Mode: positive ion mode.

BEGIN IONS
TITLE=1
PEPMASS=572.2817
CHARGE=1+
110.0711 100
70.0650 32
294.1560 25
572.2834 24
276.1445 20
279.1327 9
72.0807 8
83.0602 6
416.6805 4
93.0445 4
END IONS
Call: Likely formula C27H37N7O7 ([M+H]+, ion C27H38N7O7+). RT 192 s.
Peaks: 70.0650 C4H8N+; 72.0807 C4H10N+; 83.0602 C4H7N2+; 93.0445 C5H5N2+; 110.0711 C5H8N3+; 279.1327 C14H19N2O4+; 294.1560 C13H20N5O3+; 572.2834 C27H38N7O7+ precursor
Ranked candidates for C27H37N7O7 [M+H]+: CC(C)C(NC(=O)CN)C(=O)NC(Cc1cnc[nH]1)C(=O)N1CCCC1C(=O)NC(Cc1ccc(O)cc1)C(=O)O (in silico): 22%; none of these: 78%

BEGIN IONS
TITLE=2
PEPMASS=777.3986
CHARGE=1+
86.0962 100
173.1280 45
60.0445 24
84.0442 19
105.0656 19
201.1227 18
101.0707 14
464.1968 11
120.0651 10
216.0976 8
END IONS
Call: Likely formula C32H56N8O14 ([M+H]+, ion C32H57N8O14+). Class: Carboxylic acids and derivatives. RT 224 s.
Peaks: 60.0445 C2H6NO+; 84.0442 C4H6NO+; 86.0962 C5H12N+; 101.0707 C4H9N2O+; 105.0656 C3H9N2O2+; 120.0651 C4H10NO3+; 173.1280 C8H17N2O2+; 201.1227 C9H17N2O3+; 216.0976 C8H14N3O4+

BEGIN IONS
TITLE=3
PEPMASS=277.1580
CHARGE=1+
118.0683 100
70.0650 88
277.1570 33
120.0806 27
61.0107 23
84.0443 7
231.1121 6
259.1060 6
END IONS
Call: Likely formula C12H24N2O3S ([M+H]+, ion C12H25N2O3S+). RT 227 s.
Peaks: 61.0107 C2H5S+; 70.0650 C4H8N+; 84.0443 C4H6NO+; 118.0683 C5H12NS+; 120.0806 C8H10N+; 277.1570 C12H25N2O3S+ precursor

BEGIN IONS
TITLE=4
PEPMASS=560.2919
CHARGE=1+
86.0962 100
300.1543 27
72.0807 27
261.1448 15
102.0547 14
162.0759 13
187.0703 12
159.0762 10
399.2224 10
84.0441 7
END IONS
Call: Likely formula C24H41N5O10 ([M+H]+, ion C24H42N5O10+). RT 237 s.
Peaks: 72.0807 C4H10N+; 84.0441 C4H6NO+; 86.0962 C5H12N+; 102.0547 C4H8NO2+; 159.0762 C6H11N2O3+; 162.0759 C6H12NO4+; 187.0703 C7H11N2O4+; 261.1448 C11H21N2O5+; 300.1543 C13H22N3O5+

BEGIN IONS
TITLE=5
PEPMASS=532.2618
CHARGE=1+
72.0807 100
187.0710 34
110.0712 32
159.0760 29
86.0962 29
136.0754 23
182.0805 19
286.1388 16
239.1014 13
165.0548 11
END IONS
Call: Likely formula C22H37N5O10 ([M+H]+, ion C22H38N5O10+). RT 239 s.
Peaks: 72.0807 C4H10N+; 86.0962 C5H12N+; 110.0712 C5H8N3+; 136.0754 C8H10NO+; 159.0760 C6H11N2O3+; 165.0548 C9H9O3+; 182.0805 C9H12NO3+; 187.0710 C7H11N2O4+; 239.1014 C11H15N2O4+; 286.1388 C12H20N3O5+

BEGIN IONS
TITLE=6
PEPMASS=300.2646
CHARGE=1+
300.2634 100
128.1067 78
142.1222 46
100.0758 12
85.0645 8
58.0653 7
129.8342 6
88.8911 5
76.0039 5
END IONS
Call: Composition C16H34N3O2+; not identified further. RT 244 s.
Peaks: 58.0653 C3H8N+; 85.0645 C5H9O+; 100.0758 C5H10NO+; 128.1067 C7H14NO+; 142.1222 C8H16NO+; 300.2634 C16H34N3O2+ precursor

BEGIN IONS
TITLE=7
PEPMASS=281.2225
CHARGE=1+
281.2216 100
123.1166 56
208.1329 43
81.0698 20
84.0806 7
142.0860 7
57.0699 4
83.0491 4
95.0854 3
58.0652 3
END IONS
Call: Likely formula C16H28N2O2 ([M+H]+, ion C16H29N2O2+). RT 257 s.
Peaks: 57.0699 C4H9+; 58.0652 C3H8N+; 81.0698 C6H9+; 83.0491 C5H7O+; 84.0806 C5H10N+; 95.0854 C7H11+; 123.1166 C9H15+; 142.0860 C7H12NO2+; 208.1329 C12H18NO2+ (C4H11N lost); 281.2216 C16H29N2O2+ precursor
Ranked candidates for C16H28N2O2 [M+H]+: CC(C)C1CC(=O)N(C2CC(C)(C)NC(C)(C)C2)C1=O: 23%; CCCC1CC(=O)N(C2CC(C)(C)NC(C)(C)C2)C1=O: 8%; none of these: 69%

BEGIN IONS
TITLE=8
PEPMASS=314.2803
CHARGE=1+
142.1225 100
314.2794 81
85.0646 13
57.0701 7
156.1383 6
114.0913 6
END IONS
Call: Likely formula C17H35N3O2 ([M+H]+, ion C17H36N3O2+). RT 263 s.
Peaks: 57.0701 C4H9+; 85.0646 C5H9O+; 114.0913 C6H12NO+; 142.1225 C8H16NO+; 156.1383 C9H18NO+; 314.2794 C17H36N3O2+ precursor

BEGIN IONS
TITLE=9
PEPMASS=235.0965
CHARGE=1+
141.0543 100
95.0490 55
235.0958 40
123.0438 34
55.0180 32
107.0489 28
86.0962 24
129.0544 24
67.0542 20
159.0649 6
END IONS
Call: Level 4: C13H15O4+. RT 265 s.
Peaks: 55.0180 C3H3O+; 67.0542 C5H7+; 95.0490 C6H7O+; 107.0489 C7H7O+; 123.0438 C7H7O2+; 129.0544 C6H9O3+; 141.0543 C7H9O3+ (C6H6O lost); 159.0649 C7H11O4+ (C6H4 lost); 235.0958 C13H15O4+ precursor

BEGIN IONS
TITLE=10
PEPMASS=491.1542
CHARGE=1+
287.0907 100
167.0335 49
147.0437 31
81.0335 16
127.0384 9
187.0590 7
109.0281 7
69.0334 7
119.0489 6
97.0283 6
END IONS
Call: Composition C24H27O11+; not identified further. RT 307 s.
Peaks: 69.0334 C4H5O+; 81.0335 C5H5O+; 97.0283 C5H5O2+; 109.0281 C6H5O2+; 119.0489 C8H7O+; 127.0384 C6H7O3+; 147.0437 C9H7O2+; 167.0335 C8H7O4+; 187.0590 C8H11O5+; 287.0907 C16H15O5+

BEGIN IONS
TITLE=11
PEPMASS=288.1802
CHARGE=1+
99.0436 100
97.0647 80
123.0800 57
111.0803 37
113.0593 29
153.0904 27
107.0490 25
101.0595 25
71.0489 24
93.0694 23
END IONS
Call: Likely formula C14H22O5 ([M+NH4]+, ion C14H26NO5+). RT 318 s.
Peaks: 71.0489 C4H7O+; 93.0694 C7H9+; 97.0647 C6H9O+; 99.0436 C5H7O2+; 101.0595 C5H9O2+; 107.0490 C7H7O+; 111.0803 C7H11O+; 113.0593 C6H9O2+; 123.0800 C8H11O+; 153.0904 C9H13O2+

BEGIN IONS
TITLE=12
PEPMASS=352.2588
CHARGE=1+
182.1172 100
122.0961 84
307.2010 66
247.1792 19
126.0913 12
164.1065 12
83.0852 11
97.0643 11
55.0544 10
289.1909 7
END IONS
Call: Best ion formula, uncertain: C19H34N3O3+. RT 323 s.
Peaks: 55.0544 C4H7+; 83.0852 C6H11+; 97.0643 C6H9O+; 122.0961 C8H12N+; 126.0913 C7H12NO+; 164.1065 C10H14NO+; 182.1172 C10H16NO2+; 247.1792 C15H23N2O+; 289.1909 C17H25N2O2+ (C2H9NO lost); 307.2010 C17H27N2O3+ (C2H7N lost)

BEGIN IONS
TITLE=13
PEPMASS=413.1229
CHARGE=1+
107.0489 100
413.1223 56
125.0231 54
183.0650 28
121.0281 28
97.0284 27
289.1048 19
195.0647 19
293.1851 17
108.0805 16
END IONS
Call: Likely formula C22H20O8 ([M+H]+, ion C22H21O8+). RT 333 s.
Peaks: 97.0284 C5H5O2+; 107.0489 C7H7O+; 121.0281 C7H5O2+; 125.0231 C6H5O3+; 183.0650 C9H11O4+; 195.0647 C10H11O4+; 413.1223 C22H21O8+ precursor

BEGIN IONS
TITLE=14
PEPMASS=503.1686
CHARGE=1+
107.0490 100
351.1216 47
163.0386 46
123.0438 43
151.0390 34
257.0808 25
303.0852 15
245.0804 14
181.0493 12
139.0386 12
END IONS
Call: Likely formula C29H26O8 ([M+H]+, ion C29H27O8+). Class: Diarylheptanoids. RT 335 s.
Peaks: 107.0490 C7H7O+; 123.0438 C7H7O2+; 139.0386 C7H7O3+; 151.0390 C8H7O3+; 163.0386 C9H7O3+; 181.0493 C9H9O4+; 245.0804 C14H13O4+; 257.0808 C15H13O4+; 303.0852 C16H15O6+; 351.1216 C21H19O5+

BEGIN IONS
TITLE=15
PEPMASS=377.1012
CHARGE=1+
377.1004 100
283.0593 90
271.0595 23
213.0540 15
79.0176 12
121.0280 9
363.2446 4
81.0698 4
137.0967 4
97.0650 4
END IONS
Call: Likely formula C22H16O6 ([M+H]+, ion C22H17O6+). RT 344 s.
Peaks: 79.0176 C5H3O+; 81.0698 C6H9+; 97.0650 C6H9O+; 121.0280 C7H5O2+; 213.0540 C13H9O3+; 271.0595 C15H11O5+; 283.0593 C16H11O5+ (C6H6O lost); 377.1004 C22H17O6+ precursor
Ranked candidates for C22H16O6 [M+H]+: O=c1cc(-c2ccc(O)cc2)oc2c(Cc3ccccc3O)c(O)cc(O)c12 (in silico): 8%; O=c1cc(-c2ccc(O)cc2)oc2c(Cc3ccc(O)cc3)c(O)cc(O)c12: 5%; none of these: 87%

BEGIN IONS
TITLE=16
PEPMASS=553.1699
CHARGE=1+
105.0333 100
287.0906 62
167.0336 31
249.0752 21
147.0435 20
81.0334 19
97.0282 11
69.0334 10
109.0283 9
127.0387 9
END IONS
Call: Likely formula C29H28O11 ([M+H]+, ion C29H29O11+). RT 351 s.
Peaks: 69.0334 C4H5O+; 81.0334 C5H5O+; 97.0282 C5H5O2+; 105.0333 C7H5O+; 109.0283 C6H5O2+; 127.0387 C6H7O3+; 147.0435 C9H7O2+; 167.0336 C8H7O4+; 249.0752 C13H13O5+; 287.0906 C16H15O5+

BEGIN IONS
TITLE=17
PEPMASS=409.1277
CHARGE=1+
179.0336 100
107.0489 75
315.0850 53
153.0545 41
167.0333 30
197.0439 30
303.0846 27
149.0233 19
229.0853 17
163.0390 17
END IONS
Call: Likely formula C23H20O7 ([M+H]+, ion C23H21O7+). RT 366 s.
Peaks: 107.0489 C7H7O+; 149.0233 C8H5O3+; 153.0545 C8H9O3+; 163.0390 C9H7O3+; 167.0333 C8H7O4+; 179.0336 C9H7O4+; 197.0439 C9H9O5+; 229.0853 C14H13O3+; 303.0846 C16H15O6+; 315.0850 C17H15O6+ (C6H6O lost)

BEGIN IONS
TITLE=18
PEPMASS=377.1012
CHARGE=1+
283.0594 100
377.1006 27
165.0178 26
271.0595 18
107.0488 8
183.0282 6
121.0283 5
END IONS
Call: Likely formula C22H16O6 ([M+H]+, ion C22H17O6+). RT 368 s.
Peaks: 107.0488 C7H7O+; 121.0283 C7H5O2+; 165.0178 C8H5O4+; 183.0282 C8H7O5+; 271.0595 C15H11O5+; 283.0594 C16H11O5+ (C6H6O lost); 377.1006 C22H17O6+ precursor

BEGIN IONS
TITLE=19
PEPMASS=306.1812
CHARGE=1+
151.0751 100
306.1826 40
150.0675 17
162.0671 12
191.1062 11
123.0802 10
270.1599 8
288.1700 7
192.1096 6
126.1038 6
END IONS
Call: Formula C16H23N3O3 ([M+H]+), rings plus double bonds: 7. No structure assigned. RT 384 s.
Peaks: 123.0802 C8H11O+; 150.0675 C9H10O2+•; 151.0751 C9H11O2+; 162.0671 C10H10O2+•; 191.1062 C12H15O2+; 270.1599 C16H20N3O+ (2 H2O lost); 288.1700 C16H22N3O2+ (H2O lost); 306.1826 C16H24N3O3+ precursor

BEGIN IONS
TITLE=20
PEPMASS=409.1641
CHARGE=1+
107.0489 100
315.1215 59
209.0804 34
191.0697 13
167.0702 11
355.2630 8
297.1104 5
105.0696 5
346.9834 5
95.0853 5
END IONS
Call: Likely formula C24H24O6 ([M+H]+, ion C24H25O6+). Class: Diarylheptanoids. RT 386 s.
Peaks: 95.0853 C7H11+; 105.0696 C8H9+; 107.0489 C7H7O+; 167.0702 C9H11O3+; 191.0697 C11H11O3+; 209.0804 C11H13O4+; 297.1104 C18H17O4+; 315.1215 C18H19O5+ (C6H6O lost)

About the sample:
Sample origin: Mus musculus
Acquired on: Q Exactive
Project: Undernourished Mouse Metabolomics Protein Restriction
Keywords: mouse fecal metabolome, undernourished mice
